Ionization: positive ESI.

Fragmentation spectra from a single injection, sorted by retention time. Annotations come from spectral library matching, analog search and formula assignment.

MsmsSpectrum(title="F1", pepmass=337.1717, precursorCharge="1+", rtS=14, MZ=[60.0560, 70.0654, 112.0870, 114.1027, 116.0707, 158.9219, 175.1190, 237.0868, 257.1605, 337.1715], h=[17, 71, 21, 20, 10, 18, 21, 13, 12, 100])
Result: Ion C12H25N4O7+, likely [M+H]+ of C12H24N4O7; structure open.
Peak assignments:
  70.0654 = C4H8N+
  112.0870 = C5H10N3+
  114.1027 = C5H12N3+
  116.0707 = C5H10NO2+
  175.1190 = C6H15N4O2+
  237.0868 = C11H13N2O4+
  257.1605 = C11H21N4O3+ (CH4O4 lost)
  337.1715 = C12H25N4O7+ precursor
Structure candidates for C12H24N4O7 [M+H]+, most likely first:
  22% N2-Fructopyranosylarginine, N=C(N)NCCCC(NCC1(O)OCC(O)C(O)C1O)C(=O)O
  9% NC(N)=NCCCC(NCC(=O)C(O)C(O)C(O)CO)C(=O)O
  5% NC(N)=NCCCC(NC1C(O)OC(CO)C(O)C1O)C(=O)O
  64% none of these

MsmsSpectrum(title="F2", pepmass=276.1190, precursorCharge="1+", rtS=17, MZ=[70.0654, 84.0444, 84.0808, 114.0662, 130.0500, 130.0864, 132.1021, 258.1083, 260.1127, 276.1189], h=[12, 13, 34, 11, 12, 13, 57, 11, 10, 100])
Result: Ion formula probably C10H18N3O6+. Likely class: Carboxylic acids and derivatives.
Peak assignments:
  70.0654 = C4H8N+
  84.0444 = C4H6NO+
  84.0808 = C5H10N+
  114.0662 = C4H8N3O+
  130.0500 = C5H8NO3+
  130.0864 = C6H12NO2+
  132.1021 = C6H14NO2+
  258.1083 = C10H16N3O5+ (H2O lost)
  276.1189 = C10H18N3O6+ precursor

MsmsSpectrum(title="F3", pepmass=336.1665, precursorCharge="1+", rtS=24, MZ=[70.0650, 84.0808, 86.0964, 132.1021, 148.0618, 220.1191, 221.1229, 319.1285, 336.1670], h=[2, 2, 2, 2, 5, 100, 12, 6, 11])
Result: Ion C15H22N5O4+, likely [M+H]+ of C15H21N5O4; structure open. Likely class: Purine nucleosides.
Peak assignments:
  148.0618 = C6H6N5+
  220.1191 = C10H14N5O+
  336.1670 = C15H22N5O4+ precursor

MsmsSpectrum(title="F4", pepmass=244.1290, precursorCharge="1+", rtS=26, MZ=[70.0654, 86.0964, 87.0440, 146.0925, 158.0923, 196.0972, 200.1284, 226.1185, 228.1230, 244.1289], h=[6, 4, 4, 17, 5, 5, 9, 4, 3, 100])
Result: Ion C10H18N3O4+, likely [M+H]+ of C10H17N3O4; structure open.
Peak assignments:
  70.0654 = C4H8N+
  86.0964 = C5H12N+
  87.0440 = C4H7O2+
  146.0925 = C5H12N3O2+ (C5H6O2 lost)
  158.0923 = C6H12N3O2+ (C4H6O2 lost)
  226.1185 = C10H16N3O3+ (H2O lost)
  244.1289 = C10H18N3O4+ precursor

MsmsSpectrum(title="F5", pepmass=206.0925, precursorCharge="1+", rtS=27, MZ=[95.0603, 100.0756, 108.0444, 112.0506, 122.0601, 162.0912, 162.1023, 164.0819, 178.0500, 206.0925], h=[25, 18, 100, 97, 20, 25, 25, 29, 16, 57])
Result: Ion formula probably C10H12N3O2+.
Peak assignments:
  95.0603 = C5H7N2+
  108.0444 = C6H6NO+ (C4H6N2O lost)
  112.0506 = C4H6N3O+ (C6H6O lost)
  122.0601 = C7H8NO+ (C3H4N2O lost)
  162.1023 = C9H12N3+ (CO2 lost)
  164.0819 = C8H10N3O+ (C2H2O lost)
  206.0925 = C10H12N3O2+ precursor

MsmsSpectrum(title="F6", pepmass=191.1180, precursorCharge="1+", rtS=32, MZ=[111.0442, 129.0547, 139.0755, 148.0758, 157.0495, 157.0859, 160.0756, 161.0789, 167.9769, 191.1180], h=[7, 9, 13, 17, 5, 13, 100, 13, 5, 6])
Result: Ion C11H15N2O+, likely [M+H]+ of C11H14N2O; structure open. Likely class: Indoles and derivatives.
Peak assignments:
  148.0758 = C9H10NO+ (C2H5N lost)
  160.0756 = C10H10NO+ (CH5N lost)
  191.1180 = C11H15N2O+ precursor
Structure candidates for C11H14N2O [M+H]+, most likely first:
  47% N-Methylserotonin, CNCCc1c[nH]c2ccc(O)cc12
  18% Norpsilocin, CNCCc1c[nH]c2cccc(O)c12
  4% alline, CN1CCC2(O)c3ccccc3NC12
  31% none of these

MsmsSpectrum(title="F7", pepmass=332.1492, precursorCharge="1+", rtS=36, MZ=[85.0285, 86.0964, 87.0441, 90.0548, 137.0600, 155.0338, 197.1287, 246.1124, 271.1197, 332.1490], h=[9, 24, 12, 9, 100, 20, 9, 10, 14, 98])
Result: Ion formula probably C18H22NO5+.
Peak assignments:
  85.0285 = C4H5O2+
  86.0964 = C5H12N+
  87.0441 = C4H7O2+
  90.0548 = C3H8NO2+
  137.0600 = C8H9O2+
  155.0338 = C7H7O4+
  246.1124 = C14H16NO3+ (C4H6O2 lost)
  271.1197 = C16H17NO3+•
  332.1490 = C18H22NO5+ precursor

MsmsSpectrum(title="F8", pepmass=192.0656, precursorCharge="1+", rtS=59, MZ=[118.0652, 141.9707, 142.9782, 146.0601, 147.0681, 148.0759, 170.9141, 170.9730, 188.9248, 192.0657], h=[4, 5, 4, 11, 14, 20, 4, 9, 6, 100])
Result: Ion formula C10H10NO3+; adduct and structure open. Possibly formed in the source.
Peak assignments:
  118.0652 = C8H8N+ (C2H2O3 lost)
  146.0601 = C9H8NO+ (CH2O2 lost)
  147.0681 = C9H9NO+•
  148.0759 = C9H10NO+ (CO2 lost)
  192.0657 = C10H10NO3+ precursor

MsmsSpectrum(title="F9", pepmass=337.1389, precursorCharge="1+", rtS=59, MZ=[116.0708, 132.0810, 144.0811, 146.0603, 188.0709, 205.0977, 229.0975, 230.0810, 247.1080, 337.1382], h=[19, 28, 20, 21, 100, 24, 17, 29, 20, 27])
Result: Ion C16H21N2O6+, likely [M+H]+ of C16H20N2O6; structure open.
Peak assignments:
  116.0708 = C5H10NO2+
  132.0810 = C9H10N+
  144.0811 = C10H10N+
  146.0603 = C9H8NO+
  188.0709 = C11H10NO2+
  205.0977 = C11H13N2O2+
  229.0975 = C13H13N2O2+
  230.0810 = C13H12NO3+
  247.1080 = C13H15N2O3+ (C3H6O3 lost)
  337.1382 = C16H21N2O6+ precursor
Structure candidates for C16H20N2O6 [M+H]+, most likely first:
  19% NC(Cc1cn(C2OC(CO)C(O)C2O)c2ccccc12)C(=O)O (in silico)
  4% NC(Cc1c(C2OCC(O)C(O)C2O)[nH]c2ccccc12)C(=O)O
  3% NC(Cc1cn(C2OCC(O)C(O)C2O)c2ccccc12)C(=O)O
  74% none of these

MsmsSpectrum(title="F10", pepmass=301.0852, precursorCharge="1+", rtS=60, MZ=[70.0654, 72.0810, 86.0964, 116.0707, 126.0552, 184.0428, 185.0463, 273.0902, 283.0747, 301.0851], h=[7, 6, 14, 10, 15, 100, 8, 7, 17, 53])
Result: Ion C12H17N2O5S+, likely [M+H]+ of C12H16N2O5S; structure open.
Peak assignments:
  70.0654 = C4H8N+
  72.0810 = C4H10N+
  86.0964 = C5H12N+
  116.0707 = C5H10NO2+
  126.0552 = C6H8NO2+
  184.0428 = C8H10NO2S+
  273.0902 = C11H17N2O4S+ (CO lost)
  283.0747 = C12H15N2O4S+ (H2O lost)
  301.0851 = C12H17N2O5S+ precursor

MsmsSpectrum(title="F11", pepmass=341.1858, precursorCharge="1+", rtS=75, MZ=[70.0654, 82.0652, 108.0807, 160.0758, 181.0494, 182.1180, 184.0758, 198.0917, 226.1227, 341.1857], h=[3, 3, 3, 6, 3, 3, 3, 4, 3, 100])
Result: Formula C20H24N2O3 ([M+H]+), rings plus double bonds: 10. No structure assigned.
Peak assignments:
  70.0654 = C4H8N+
  82.0652 = C5H8N+
  108.0807 = C7H10N+
  160.0758 = C10H10NO+
  182.1180 = C10H16NO2+
  184.0758 = C12H10NO+
  198.0917 = C13H12NO+
  226.1227 = C15H16NO+
  341.1857 = C20H25N2O3+ precursor

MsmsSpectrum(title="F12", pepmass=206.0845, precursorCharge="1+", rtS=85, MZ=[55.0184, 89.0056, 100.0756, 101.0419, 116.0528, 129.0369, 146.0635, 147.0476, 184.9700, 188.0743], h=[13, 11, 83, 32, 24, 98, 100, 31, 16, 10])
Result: Ion formula C8H16NO3S+; adduct and structure open. Likely class: Carboxylic acids and derivatives.
Peak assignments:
  55.0184 = C3H3O+
  89.0056 = C3H5OS+
  100.0756 = C5H10NO+
  101.0419 = C5H9S+
  116.0528 = C5H10NS+ (C3H6O3 lost)
  129.0369 = C6H9OS+ (C2H7NO2 lost)
  146.0635 = C6H12NOS+ (C2H4O2 lost)
  147.0476 = C6H11O2S+ (C2H5NO lost)
  188.0743 = C8H14NO2S+ (H2O lost)

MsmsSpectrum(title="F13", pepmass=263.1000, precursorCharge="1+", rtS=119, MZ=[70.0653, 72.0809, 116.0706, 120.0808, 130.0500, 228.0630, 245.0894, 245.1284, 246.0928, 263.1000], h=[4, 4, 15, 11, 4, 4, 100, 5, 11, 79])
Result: Ion formula C11H16N2NaO4+; adduct and structure open. Another ion of the same compound would help confirm this.
Peak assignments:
  70.0653 = C4H8N+
  72.0809 = C4H10N+
  116.0706 = C5H10NO2+
  120.0808 = C8H10N+
  130.0500 = C5H8NO3+
  245.0894 = C11H14N2NaO3+ (H2O lost)
  263.1000 = C11H16N2NaO4+ precursor

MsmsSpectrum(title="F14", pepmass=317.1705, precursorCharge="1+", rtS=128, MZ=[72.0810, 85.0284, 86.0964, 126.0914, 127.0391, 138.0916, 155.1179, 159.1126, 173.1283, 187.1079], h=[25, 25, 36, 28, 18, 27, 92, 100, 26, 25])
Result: Ion formula probably C14H25N2O6+.
Peak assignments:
  72.0810 = C4H10N+
  85.0284 = C4H5O2+
  86.0964 = C5H12N+
  126.0914 = C7H12NO+
  127.0391 = C6H7O3+
  138.0916 = C8H12NO+
  155.1179 = C8H15N2O+
  159.1126 = C7H15N2O2+
  173.1283 = C8H17N2O2+
  187.1079 = C8H15N2O3+

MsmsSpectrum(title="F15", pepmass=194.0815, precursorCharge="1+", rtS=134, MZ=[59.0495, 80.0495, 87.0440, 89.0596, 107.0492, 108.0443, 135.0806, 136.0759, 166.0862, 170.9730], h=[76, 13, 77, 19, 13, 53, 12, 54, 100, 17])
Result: Ion formula C10H12NO3+; adduct and structure open.
Peak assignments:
  59.0495 = C3H7O+
  80.0495 = C5H6N+
  87.0440 = C4H7O2+
  89.0596 = C4H9O2+
  107.0492 = C7H7O+ (C3H5NO2 lost)
  108.0443 = C6H6NO+ (C4H6O2 lost)
  135.0806 = C9H11O+ (CHNO2 lost)
  136.0759 = C8H10NO+ (C2H2O2 lost)
  166.0862 = C9H12NO2+ (CO lost)

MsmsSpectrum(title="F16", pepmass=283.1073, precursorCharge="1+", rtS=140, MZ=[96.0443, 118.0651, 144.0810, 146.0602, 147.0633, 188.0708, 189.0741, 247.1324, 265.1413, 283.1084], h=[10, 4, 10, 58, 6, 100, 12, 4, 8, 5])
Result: Ion formula C16H15N2O3+; adduct and structure open.
Peak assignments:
  96.0443 = C5H6NO+
  144.0810 = C10H10N+
  146.0602 = C9H8NO+
  188.0708 = C11H10NO2+ (C5H5NO lost)
  283.1084 = C16H15N2O3+ precursor
Structure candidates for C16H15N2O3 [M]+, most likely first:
  23% O=C(O)C(Cc1c[nH]c2ccccc12)[n+]1cccc(O)c1 (in silico)
  77% none of these

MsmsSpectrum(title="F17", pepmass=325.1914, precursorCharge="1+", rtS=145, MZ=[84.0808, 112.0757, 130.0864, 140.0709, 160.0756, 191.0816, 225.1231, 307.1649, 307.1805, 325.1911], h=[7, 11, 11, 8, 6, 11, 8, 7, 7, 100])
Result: The ion is best explained as C20H25N2O2+.
Peak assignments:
  84.0808 = C5H10N+
  112.0757 = C6H10NO+
  130.0864 = C6H12NO2+
  140.0709 = C7H10NO2+
  160.0756 = C10H10NO+
  191.0816 = C10H11N2O2+
  307.1805 = C20H23N2O+ (H2O lost)
  325.1911 = C20H25N2O2+ precursor

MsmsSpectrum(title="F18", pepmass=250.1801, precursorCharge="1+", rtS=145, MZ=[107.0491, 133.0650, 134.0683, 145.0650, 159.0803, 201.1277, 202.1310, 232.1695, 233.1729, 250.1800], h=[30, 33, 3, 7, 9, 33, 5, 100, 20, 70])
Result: N,O-Didesvenlafaxine, C15H23NO2, [M+H]+, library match (level 2). SMILES CNCC(c1ccc(O)cc1)C1(O)CCCCC1.
Peak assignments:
  107.0491 = C7H7O+
  133.0650 = C9H9O+
  201.1277 = C14H17O+ (CH7NO lost)
  232.1695 = C15H22NO+ (H2O lost)
  250.1800 = C15H24NO2+ precursor

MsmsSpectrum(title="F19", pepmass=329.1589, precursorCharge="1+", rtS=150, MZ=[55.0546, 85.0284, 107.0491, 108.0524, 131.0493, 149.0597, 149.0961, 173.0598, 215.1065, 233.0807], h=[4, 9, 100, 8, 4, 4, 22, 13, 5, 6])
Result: Ion C16H25O7+, likely [M+H]+ of C16H24O7; structure open.
Peak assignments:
  85.0284 = C4H5O2+
  107.0491 = C7H7O+
  149.0961 = C10H13O+
  173.0598 = C11H9O2+
  215.1065 = C14H15O2+
  233.0807 = C13H13O4+ (C3H12O3 lost)
Structure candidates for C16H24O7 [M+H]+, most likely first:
  47% Rhododendrin, CC(CCc1ccc(O)cc1)OC1OC(CO)C(O)C(O)C1O
  10% CC(O)CCc1ccc(OC2OC(CO)C(O)C(O)C2O)cc1
  43% none of these

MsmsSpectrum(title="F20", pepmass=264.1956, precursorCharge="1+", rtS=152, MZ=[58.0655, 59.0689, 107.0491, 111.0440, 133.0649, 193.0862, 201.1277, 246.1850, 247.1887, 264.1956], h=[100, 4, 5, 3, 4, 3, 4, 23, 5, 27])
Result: Putatively Desvenlafaxine (C16H25NO2, [M+H]+): N(C)(C)CC(c1ccc(O)cc1)C1(O)CCCCC1. (Organic oxygen compounds > Organooxygen compounds).
Peak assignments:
  58.0655 = C3H8N+ dimethyliminium
  107.0491 = C7H7O+
  133.0649 = C9H9O+
  201.1277 = C14H17O+ (C2H9NO lost)
  246.1850 = C16H24NO+ (H2O lost)
  264.1956 = C16H26NO2+ precursor

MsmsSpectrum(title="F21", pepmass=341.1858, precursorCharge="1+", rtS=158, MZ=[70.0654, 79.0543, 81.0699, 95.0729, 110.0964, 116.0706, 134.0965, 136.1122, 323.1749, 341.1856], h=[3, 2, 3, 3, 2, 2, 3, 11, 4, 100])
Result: Ion C20H25N2O3+, likely [M+H]+ of C20H24N2O3; structure open.
Peak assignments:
  70.0654 = C4H8N+
  79.0543 = C6H7+
  81.0699 = C6H9+
  110.0964 = C7H12N+
  116.0706 = C5H10NO2+
  134.0965 = C9H12N+
  136.1122 = C9H14N+
  323.1749 = C20H23N2O2+ (H2O lost)
  341.1856 = C20H25N2O3+ precursor
Structure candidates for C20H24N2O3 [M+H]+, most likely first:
  8% C=CC1CN2CCC1CC2C(O)c1cc(=O)[nH]c2ccc(OC)cc12
  7% 3-hydroxyquinidine, C=CC1(O)CN2CCC1CC2C(O)c1ccnc2ccc(OC)cc12
  85% none of these

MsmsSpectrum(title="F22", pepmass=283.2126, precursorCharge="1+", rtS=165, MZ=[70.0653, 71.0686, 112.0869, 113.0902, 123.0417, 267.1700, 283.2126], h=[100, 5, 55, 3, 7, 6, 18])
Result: Formula C14H26N4O2 ([M+H]+), rings plus double bonds: 4. No structure assigned.
Peak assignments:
  70.0653 = C4H8N+
  112.0869 = C5H10N3+
  283.2126 = C14H27N4O2+ precursor

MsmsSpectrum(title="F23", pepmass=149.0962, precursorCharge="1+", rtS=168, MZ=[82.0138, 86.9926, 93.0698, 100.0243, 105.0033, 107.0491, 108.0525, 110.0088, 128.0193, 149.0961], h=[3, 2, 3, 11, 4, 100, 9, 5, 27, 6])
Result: Ion formula C10H13O+; adduct and structure open.
Peak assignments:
  107.0491 = C7H7O+ (C3H6 lost)
  149.0961 = C10H13O+ precursor

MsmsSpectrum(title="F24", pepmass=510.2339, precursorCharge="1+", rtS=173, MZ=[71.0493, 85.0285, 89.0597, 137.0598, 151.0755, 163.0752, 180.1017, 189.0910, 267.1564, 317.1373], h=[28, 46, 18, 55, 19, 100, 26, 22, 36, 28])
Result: Ion formula C25H36NO10+; adduct and structure open.
Peak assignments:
  71.0493 = C4H7O+
  85.0285 = C4H5O2+
  89.0597 = C4H9O2+
  137.0598 = C8H9O2+
  151.0755 = C9H11O2+
  163.0752 = C10H11O2+
  180.1017 = C10H14NO2+
  189.0910 = C12H13O2+

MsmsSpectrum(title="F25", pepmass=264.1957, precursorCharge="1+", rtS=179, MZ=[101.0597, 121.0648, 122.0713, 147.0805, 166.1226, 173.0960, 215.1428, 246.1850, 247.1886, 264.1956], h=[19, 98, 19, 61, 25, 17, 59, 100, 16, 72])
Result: Ion formula C16H26NO2+; adduct and structure open. Likely class: Phenol ethers.
Peak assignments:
  101.0597 = C5H9O2+
  121.0648 = C8H9O+
  147.0805 = C10H11O+
  166.1226 = C10H16NO+ (C6H10O lost)
  215.1428 = C15H19O+ (CH7NO lost)
  246.1850 = C16H24NO+ (H2O lost)
  264.1956 = C16H26NO2+ precursor

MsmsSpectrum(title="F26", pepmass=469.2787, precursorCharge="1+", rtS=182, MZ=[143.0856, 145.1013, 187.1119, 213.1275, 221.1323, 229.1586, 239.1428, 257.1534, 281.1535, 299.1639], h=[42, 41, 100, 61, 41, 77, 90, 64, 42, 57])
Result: Ion C25H41O8+, likely [M+H]+ of C25H40O8; structure open.
Peak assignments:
  143.0856 = C11H11+
  145.1013 = C11H13+
  187.1119 = C13H15O+
  213.1275 = C15H17O+
  221.1323 = C17H17+
  229.1586 = C16H21O+
  239.1428 = C17H19O+
  257.1534 = C17H21O2+

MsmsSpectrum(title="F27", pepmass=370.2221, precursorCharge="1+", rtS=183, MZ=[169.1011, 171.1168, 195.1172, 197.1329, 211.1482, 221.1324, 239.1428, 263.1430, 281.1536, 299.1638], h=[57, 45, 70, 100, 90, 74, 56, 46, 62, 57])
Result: Ion C19H32NO6+, likely [M+NH4]+ of C19H28O6; structure open.
Peak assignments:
  169.1011 = C13H13+
  171.1168 = C13H15+
  195.1172 = C15H15+
  197.1329 = C15H17+
  211.1482 = C16H19+
  221.1324 = C17H17+
  239.1428 = C17H19O+
  281.1536 = C19H21O2+ (H11NO4 lost)
  299.1638 = C19H23O3+ (H9NO3 lost)

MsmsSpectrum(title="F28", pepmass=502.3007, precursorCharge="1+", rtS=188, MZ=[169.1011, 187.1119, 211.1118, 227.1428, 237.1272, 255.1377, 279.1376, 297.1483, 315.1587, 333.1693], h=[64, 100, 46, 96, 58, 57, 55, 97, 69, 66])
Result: Ion C25H44NO9+, likely [M+NH4]+ of C25H40O9; structure open.
Peak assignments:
  169.1011 = C13H13+
  187.1119 = C13H15O+
  211.1118 = C15H15O+
  227.1428 = C16H19O+
  237.1272 = C17H17O+
  255.1377 = C17H19O2+

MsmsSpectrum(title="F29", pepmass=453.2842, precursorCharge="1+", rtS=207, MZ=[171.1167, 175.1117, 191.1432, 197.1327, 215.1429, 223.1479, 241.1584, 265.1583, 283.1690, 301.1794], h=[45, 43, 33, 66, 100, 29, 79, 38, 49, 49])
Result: Ion C25H41O7+, likely [M+H]+ of C25H40O7; structure open.
Peak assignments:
  171.1167 = C13H15+
  175.1117 = C12H15O+
  191.1432 = C13H19O+
  197.1327 = C15H17+
  215.1429 = C15H19O+
  223.1479 = C17H19+
  241.1584 = C17H21O+
Structure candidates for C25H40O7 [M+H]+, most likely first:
  9% CCC(C)(C)C(=O)OC1CC(C)C(O)C2=CC(O)C(C)C(CCC3CC(O)CC(=O)O3)C21
  7% CCC(C)(C)C(=O)OC1CC(CO)C=C2C=CC(C)C(CCC(O)CC(O)CC(=O)O)C21
  84% none of these

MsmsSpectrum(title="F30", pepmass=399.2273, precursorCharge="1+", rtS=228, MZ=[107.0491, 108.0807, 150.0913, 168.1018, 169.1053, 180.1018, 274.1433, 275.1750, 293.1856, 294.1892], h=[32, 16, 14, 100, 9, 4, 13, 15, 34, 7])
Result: Ion C23H31N2O4+, likely [M+H]+ of C23H30N2O4; structure open.
Peak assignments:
  107.0491 = C7H7O+
  108.0807 = C7H10N+
  150.0913 = C9H12NO+
  168.1018 = C9H14NO2+
  274.1433 = C16H20NO3+
  275.1750 = C16H23N2O2+
  293.1856 = C16H25N2O3+

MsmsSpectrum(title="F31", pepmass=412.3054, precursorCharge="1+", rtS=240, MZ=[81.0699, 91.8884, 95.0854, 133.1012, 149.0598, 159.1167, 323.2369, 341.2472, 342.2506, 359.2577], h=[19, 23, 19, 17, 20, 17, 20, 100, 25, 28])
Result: Ion C23H42NO5+, likely [M+NH4]+ of C23H38O5; structure open. Likely class: Steroids and steroid derivatives.
Peak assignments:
  81.0699 = C6H9+
  95.0854 = C7H11+
  133.1012 = C10H13+
  149.0598 = C9H9O2+
  159.1167 = C12H15+
  323.2369 = C23H31O+ (H11NO4 lost)
  341.2472 = C23H33O2+ (H9NO3 lost)
  359.2577 = C23H35O3+ (2 H2O + NH3 lost)
Structure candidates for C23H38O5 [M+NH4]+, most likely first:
  9% CC(CCC(=O)O)C1CCC2C1C(O)CC1C2C(O)CC2CC(O)CCC21C
  7% CC12CCC(O)CC1CC(O)C1C2CC(O)C2(C)C(CCCC(=O)O)CCC12
  5% Norcholic acid, CC(CC(=O)O)C1CCC2C3C(O)CC4CC(O)CCC4(C)C3CC(O)C12C
  4% Norhyocholic acid, CC(CC(=O)O)C1CCC2C3C(O)C(O)C4CC(O)CCC4(C)C3CCC12C
  4% CC(CCC(=O)O)C1CCC2C3C(O)CC4CC(O)CCC4C3CC(O)C12C
  71% none of these

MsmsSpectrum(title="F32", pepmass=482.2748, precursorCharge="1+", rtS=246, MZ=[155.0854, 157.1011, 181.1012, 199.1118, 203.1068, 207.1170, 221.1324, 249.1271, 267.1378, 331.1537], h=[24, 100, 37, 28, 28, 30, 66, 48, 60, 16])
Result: Ion C25H40NO8+, likely [M+NH4]+ of C25H36O8; structure open.
Peak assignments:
  155.0854 = C12H11+
  157.1011 = C12H13+
  181.1012 = C14H13+
  199.1118 = C14H15O+
  203.1068 = C13H15O2+
  207.1170 = C16H15+
  221.1324 = C17H17+
  249.1271 = C18H17O+

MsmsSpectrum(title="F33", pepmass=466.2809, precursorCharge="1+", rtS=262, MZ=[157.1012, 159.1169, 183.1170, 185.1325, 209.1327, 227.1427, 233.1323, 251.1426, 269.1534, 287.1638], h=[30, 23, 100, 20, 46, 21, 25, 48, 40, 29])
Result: Ion C25H40NO7+, likely [M+NH4]+ of C25H36O7; structure open.
Peak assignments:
  157.1012 = C12H13+
  159.1169 = C12H15+
  183.1170 = C14H15+
  185.1325 = C14H17+
  209.1327 = C16H17+
  227.1427 = C16H19O+
  233.1323 = C18H17+
  251.1426 = C18H19O+
  287.1638 = C18H23O3+
Structure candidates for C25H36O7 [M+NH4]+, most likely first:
  26% CCC(C)(C)C(=O)OC1CC(C(=O)O)C=C2C=CC(C)C(CCC3CC(O)CC(=O)O3)C21
  4% CCC(C)(C)C(=O)OC1(C(=O)O)CC=CC2=CCC(C)C(CCC3CC(O)CC(=O)O3)C21
  70% none of these

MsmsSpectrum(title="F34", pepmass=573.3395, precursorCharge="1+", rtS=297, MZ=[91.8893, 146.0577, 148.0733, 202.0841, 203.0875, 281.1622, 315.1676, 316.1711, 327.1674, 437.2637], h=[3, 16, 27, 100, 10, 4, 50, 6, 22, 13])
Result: No annotation.

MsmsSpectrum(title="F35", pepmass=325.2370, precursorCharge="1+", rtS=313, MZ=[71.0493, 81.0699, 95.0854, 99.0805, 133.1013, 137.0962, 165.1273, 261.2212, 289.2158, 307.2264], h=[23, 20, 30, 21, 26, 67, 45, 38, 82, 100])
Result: Ion C19H33O4+, likely [M+H]+ of C19H32O4; structure open.
Peak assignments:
  71.0493 = C4H7O+
  81.0699 = C6H9+
  95.0854 = C7H11+
  99.0805 = C6H11O+
  133.1013 = C10H13+
  137.0962 = C9H13O+
  165.1273 = C11H17O+
  261.2212 = C18H29O+ (CH2O2 + H2O lost)
  289.2158 = C19H29O2+ (2 H2O lost)
  307.2264 = C19H31O3+ (H2O lost)
